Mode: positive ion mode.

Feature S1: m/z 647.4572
large (> 40 %): 647.458 [C42H64O3P+ precursor] | medium (10–40 %): 57.070 [C4H9+]; 147.117 [C11H15+]; 235.052 [C12H12O3P+]; 291.114 [C16H20O3P+]; 347.175 | small (≤ 10 %): 53.898; 59.088; 91.054 [C7H7+]; 164.883; 410.651; 599.998
Assignment: Likely formula C42H63O3P ([M+H]+, ion C42H64O3P+). Class: Benzene and substituted derivatives. It comes off at 0.5 min. Collision energy 40.
Ranked candidates for C42H63O3P [M+H]+: 0.30 Irgafos 168, CC(C)(C)c1ccc(OP(Oc2ccc(C(C)(C)C)cc2C(C)(C)C)Oc2ccc(C(C)(C)C)cc2C(C)(C)C)c(C(C)(C)C)c1; 0.07 tris(3,5-ditert-butylphenyl) phosphite, CC(C)(C)c1cc(OP(Oc2cc(C(C)(C)C)cc(C(C)(C)C)c2)Oc2cc(C(C)(C)C)cc(C(C)(C)C)c2)cc(C(C)(C)C)c1; 0.63 none of these

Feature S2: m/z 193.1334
large (> 40 %): 165.139 [C10H17N2+]; 193.134 [C11H17N2O+ precursor] | medium (10–40 %): 59.049 [C3H7O+]; 97.089; 110.060 [C6H8NO+]; 115.964; 122.097 [C8H12N+]; 124.112 [C8H14N+] | small (≤ 10 %): 56.050 [C3H6N+]; 125.083; 133.975; 148.112 [C10H14N+]; 175.148; 176.107 [C11H14NO+]
Assignment: Ion formula C11H17N2O+; adduct and structure open. It comes off at 0.5 min. Collision energy 40.

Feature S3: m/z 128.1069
large (> 40 %): 128.107 [C7H14NO+ precursor] | medium (10–40 %): 60.044 [C2H6NO+]; 69.070 [C5H9+] | small (≤ 10 %): 58.065 [C3H8N+]; 100.076 [C5H10NO+]; 105.084
Assignment: Ion formula C7H14NO+; adduct and structure open. It comes off at 0.5 min. Collision energy 40.

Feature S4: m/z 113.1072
large (> 40 %): 70.065 [C4H8N+]; 96.081 [C6H10N+]; 113.107 [C6H13N2+ precursor] | small (≤ 10 %): 53.039; 81.057
Assignment: Ion formula C6H13N2+; adduct and structure open. It comes off at 0.5 min. Collision energy 40.

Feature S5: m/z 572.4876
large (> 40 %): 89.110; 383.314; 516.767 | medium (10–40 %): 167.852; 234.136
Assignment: [M+NH4]+ of TG 30:0, C33H62O6 (rule-based lipid annotation). It comes off at 0.6 min. Collision energy 40.

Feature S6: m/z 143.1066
large (> 40 %): 55.054 [C4H7+]; 59.049 [C3H7O+]; 72.081; 83.085 [C6H11+]; 97.101 [C7H13+]; 100.112; 143.107 [C8H15O2+ precursor] | medium (10–40 %): 73.037; 76.085; 101.131; 114.010
Assignment: Ion formula C8H15O2+; adduct and structure open. This ion alone may not settle the call. It comes off at 0.6 min. Collision energy 40.

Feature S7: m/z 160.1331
large (> 40 %): 72.081 [C4H10N+]; 87.068; 116.107 [C6H14NO+]; 142.123 [C8H16NO+]; 160.133 [C8H18NO2+ precursor] | medium (10–40 %): 62.957; 70.065 [C4H8N+]; 88.075 [C4H10NO+]; 98.096 [C6H12N+]; 98.955; 100.112 [C6H14N+]; 114.091 [C6H12NO+]; 123.985; 142.085
Assignment: Ion formula C8H18NO2+; adduct and structure open. It comes off at 0.6 min. Collision energy 40.

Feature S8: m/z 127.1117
large (> 40 %): 81.070 [C6H9+]; 109.065 | medium (10–40 %): 71.049 [C4H7O+]; 75.996; 79.054 [C6H7+]; 85.065 [C5H9O+]; 109.101 [C8H13+]; 127.112 [C8H15O+ precursor]
Assignment: Ion formula C8H15O+; adduct and structure open. Possibly formed in the source. It comes off at 0.7 min. Collision energy 40.

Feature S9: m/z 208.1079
large (> 40 %): 124.087 [C6H10N3+]; 149.071 [C8H9N2O+]; 166.098 [C8H12N3O+]; 166.117; 208.108 [C10H14N3O2+ precursor] | medium (10–40 %): 74.878; 83.060 [C4H7N2+]; 125.071 [C6H9N2O+]; 149.091; 150.067 [C7H8N3O+]; 165.114
Assignment: Ion formula C10H14N3O2+; adduct and structure open. It comes off at 0.7 min. Collision energy 40.

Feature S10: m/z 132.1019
large (> 40 %): 132.102 [C6H14NO2+ precursor] | medium (10–40 %): 70.065 [C4H8N+]; 88.076 [C4H10NO+]; 114.091 [C6H12NO+] | small (≤ 10 %): 72.045; 72.081; 84.081 [C5H10N+]; 86.096 [C5H12N+]; 89.951
Assignment: Formula C6H13NO2, ion [M+H]+. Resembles 4-(2-Hydroxyethyl)morpholine (OCCN1CCOCC1) but not peak for peak; possibly an isomer. It comes off at 0.7 min. Collision energy 40.

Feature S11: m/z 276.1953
large (> 40 %): 234.185 [C15H24NO+] | medium (10–40 %): 57.070 [C4H9+]; 161.095 [C11H13O+]; 178.122 [C11H16NO+]; 233.189 [C16H25O+]; 243.860; 276.195 [C17H26NO2+ precursor] | small (≤ 10 %): 85.048; 189.126 [C13H17O+]; 243.828; 268.064
Assignment: Ion formula C17H26NO2+; adduct and structure open. It comes off at 0.8 min. Collision energy 40.
Ranked candidates for C17H25NO2 [M+H]+: 0.11 (2,4-ditert-butyl-6-methanimidoylphenyl) acetate, CC(=O)Oc1c(C=N)cc(C(C)(C)C)cc1C(C)(C)C; 0.89 none of these

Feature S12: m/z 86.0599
large (> 40 %): 86.060 [C4H8NO+ precursor] | small (≤ 10 %): 53.081; 69.033 [C4H5O+]; 71.073
Assignment: Ion formula C4H8NO+; adduct and structure open. Possibly formed in the source. It comes off at 0.8 min. Collision energy 40.

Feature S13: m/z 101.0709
large (> 40 %): 59.060 [C2H7N2+] | medium (10–40 %): 55.054; 101.071 [C4H9N2O+ precursor] | small (≤ 10 %): 83.049
Assignment: Likely formula C4H8N2O ([M+H]+, ion C4H9N2O+). It comes off at 0.8 min. Collision energy 40.

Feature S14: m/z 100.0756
large (> 40 %): 100.076 [C5H10NO+ precursor] | small (≤ 10 %): 58.029 [C2H4NO+]; 69.034 [C4H5O+]; 71.097; 72.081 [C4H10N+]; 83.085
Assignment: Ion formula C5H10NO+; adduct and structure open. It comes off at 0.8 min. Collision energy 40.

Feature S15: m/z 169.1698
large (> 40 %): 124.112 [C8H14N+]; 169.170 [C10H21N2+ precursor] | medium (10–40 %): 81.070 [C6H9+]; 93.070; 98.096 [C6H12N+]; 107.085; 109.101 [C8H13+]; 123.117 [C9H15+]; 125.107 [C7H13N2+]; 126.128 [C8H16N+] | small (≤ 10 %): 95.086 [C7H11+]; 96.081 [C6H10N+]; 111.080; 151.112
Assignment: Likely formula C10H20N2 ([M+H]+, ion C10H21N2+). It comes off at 0.9 min. Collision energy 40.

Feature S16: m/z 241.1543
large (> 40 %): 125.107 [C7H13N2+]; 171.113 [C8H15N2O2+]; 241.155 [C12H21N2O3+ precursor] | medium (10–40 %): 126.091 [C7H12NO+]; 232.974 | small (≤ 10 %): 71.049 [C4H7O+]; 196.064
Assignment: Ion formula C12H21N2O3+; adduct and structure open. It comes off at 0.9 min. Collision energy 40.

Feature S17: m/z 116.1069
large (> 40 %): 72.081 [C4H10N+]; 98.096 [C6H12N+]; 116.107 [C6H14NO+ precursor] | medium (10–40 %): 70.065 [C4H8N+]; 81.070 [C6H9+] | small (≤ 10 %): 55.054 [C4H7+]; 71.085 [C5H11+]; 74.096 [C4H12N+]; 74.927; 88.076 [C4H10NO+]
Assignment: Ion formula C6H14NO+; adduct and structure open. It comes off at 0.9 min. Collision energy 40.

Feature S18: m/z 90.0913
large (> 40 %): 72.081 [C4H10N+]; 90.091 [C4H12NO+ precursor] | medium (10–40 %): 55.054 [C4H7+] | small (≤ 10 %): 70.065
Assignment: Ion formula C4H12NO+; adduct and structure open. Class: Organonitrogen compounds. Possibly formed in the source. It comes off at 0.9 min. Collision energy 40.

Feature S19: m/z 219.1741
large (> 40 %): 219.174 [C15H23O+ precursor] | medium (10–40 %): 203.143 [C14H19O+] | small (≤ 10 %): 89.060; 101.079; 119.086 [C9H11+]; 133.100 [C10H13+]; 140.999; 174.225; 175.085; 175.147 [C13H19+]
Assignment: Ion formula C15H23O+; adduct and structure open. It comes off at 0.9 min. Collision energy 40.

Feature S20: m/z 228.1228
large (> 40 %): 210.113 [C11H16NO3+]; 228.123 [C11H18NO4+ precursor] | medium (10–40 %): 57.036; 69.033 [C4H5O+]; 95.085 [C7H11+]; 98.060 [C5H8NO+]; 114.091 [C6H12NO+]; 117.999; 120.863; 144.174; 161.120; 164.107 [C10H14NO+]; 182.117 [C10H16NO2+]; 192.103 [C11H14NO2+]
Assignment: Ion formula C11H18NO4+; adduct and structure open. It comes off at 0.9 min. Collision energy 40.

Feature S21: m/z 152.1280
large (> 40 %): 59.049 [C3H7O+]; 73.065 [C4H9O+] | medium (10–40 %): 89.060 [C4H9O2+]; 117.091 [C6H13O2+]; 135.102 [C6H15O3+] | small (≤ 10 %): 89.917; 130.836
Assignment: Likely formula C6H14O3 ([M+NH4]+, ion C6H18NO3+). Class: Organooxygen compounds. It comes off at 0.9 min. Collision energy 40.

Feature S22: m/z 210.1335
large (> 40 %): 88.076 [C4H10NO+]; 106.086 [C4H12NO2+]; 210.133 [C8H20NO5+ precursor] | medium (10–40 %): 70.065 [C4H8N+]; 118.086 [C5H12NO2+]; 139.123 | small (≤ 10 %): 57.034 [C3H5O+]; 72.081; 123.011; 167.154; 182.117; 192.123 [C8H18NO4+]
Assignment: Ion formula C8H20NO5+; adduct and structure open. Class: Organonitrogen compounds. It comes off at 0.9 min. Collision energy 40.

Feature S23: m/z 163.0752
large (> 40 %): 105.033 [C7H5O+] | medium (10–40 %): 57.070; 89.060; 145.065 [C10H9O+]; 163.075 [C10H11O2+ precursor] | small (≤ 10 %): 55.054 [C4H7+]; 79.055 [C6H7+]; 95.049 [C6H7O+]; 107.086 [C8H11+]; 117.069 [C9H9+]
Assignment: Ion formula C10H11O2+; adduct and structure open. It comes off at 0.9 min. Collision energy 40.
Ranked candidates for C10H10O2 [M+H]+: 0.19 Benzoylacetone, CC(=O)CC(=O)c1ccccc1; 0.81 none of these

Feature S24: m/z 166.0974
large (> 40 %): 124.087 [C6H10N3+] | medium (10–40 %): 166.097 [C8H12N3O+ precursor] | small (≤ 10 %): 73.065 [C4H9O+]; 125.071 [C6H9N2O+]; 149.071 [C8H9N2O+]
Assignment: Ion formula C8H12N3O+; adduct and structure open. It comes off at 0.9 min. Collision energy 40.

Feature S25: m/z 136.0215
large (> 40 %): 136.021 [C7H6NS+ precursor] | small (≤ 10 %): 91.054; 95.060; 109.010 [C6H5S+]; 121.088
Assignment: Ion formula C7H6NS+; adduct and structure open. It comes off at 0.9 min. Collision energy 40.

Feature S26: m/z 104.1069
large (> 40 %): 104.107 [C5H14NO+ precursor] | medium (10–40 %): 60.081 [C3H10N+]; 86.060 | small (≤ 10 %): 57.034 [C3H5O+]; 58.065 [C3H8N+]; 88.890
Assignment: Ion formula C5H14NO+; adduct and structure open. It comes off at 1.0 min. Collision energy 40.

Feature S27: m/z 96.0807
large (> 40 %): 96.081 [C6H10N+ precursor] | medium (10–40 %): 81.057 | small (≤ 10 %): 62.979; 68.049 [C4H6N+]; 79.054 [C6H7+]; 80.049 [C5H6N+]; 94.065
Assignment: Ion formula C6H10N+; adduct and structure open. It comes off at 1.0 min. Collision energy 40.

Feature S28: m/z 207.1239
large (> 40 %): 165.113 [C8H13N4+]; 207.124 [C10H15N4O+ precursor] | medium (10–40 %): 83.060 [C4H7N2+]; 124.087 [C6H10N3+]; 148.087 [C8H10N3+]; 166.097 [C8H12N3O+] | small (≤ 10 %): 66.034 [C4H4N+]; 84.044; 115.964
Assignment: Ion formula C10H15N4O+; adduct and structure open. It comes off at 1.0 min. Collision energy 40.

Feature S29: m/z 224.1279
large (> 40 %): 93.070 [C7H9+]; 224.128 [C12H18NO3+ precursor] | medium (10–40 %): 79.054 [C6H7+]; 91.054 [C7H7+]; 121.064 [C8H9O+]; 165.054 [C9H9O3+] | small (≤ 10 %): 58.065 [C3H8N+]; 60.081 [C3H10N+]; 77.038 [C6H5+]; 95.049 [C6H7O+]; 119.049 [C8H7O+]; 149.022; 150.026; 178.058
Assignment: Ion formula C12H18NO3+; adduct and structure open. It comes off at 1.0 min. Collision energy 40.
Ranked candidates for C12H18NO3 [M]+: 0.10 tyrosine betaine, C[N+](C)(C)C(Cc1ccc(O)cc1)C(=O)O; 0.05 C[N+](C)(C)CC(OC(=O)O)c1ccccc1 (in silico); 0.85 none of these

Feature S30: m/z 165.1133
large (> 40 %): 83.060 [C4H7N2+]; 148.087 [C8H10N3+]; 165.114 [C8H13N4+ precursor] | medium (10–40 %): 124.087 [C6H10N3+] | small (≤ 10 %): 52.043; 59.061 [C2H7N2+]; 66.034 [C4H4N+]; 81.070 [C6H9+]; 95.086; 96.080 [C6H10N+]; 107.060 [C6H7N2+]; 109.101; 119.085; 123.080
Assignment: Ion formula C8H13N4+; adduct and structure open. It comes off at 1.0 min. Collision energy 40.

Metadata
MS platform: Thermo Q Exactive HF-X Orbitrap
Run details: method: data-dependent MS/MS, positive mode; run type: pooled QC; chromatography: HILIC; SeQuant ZIC- pHILIC (150 x 2.1mm,5um); material: Brain
Dataset: Balancing brain metabolic states during sickness and recovery sleep
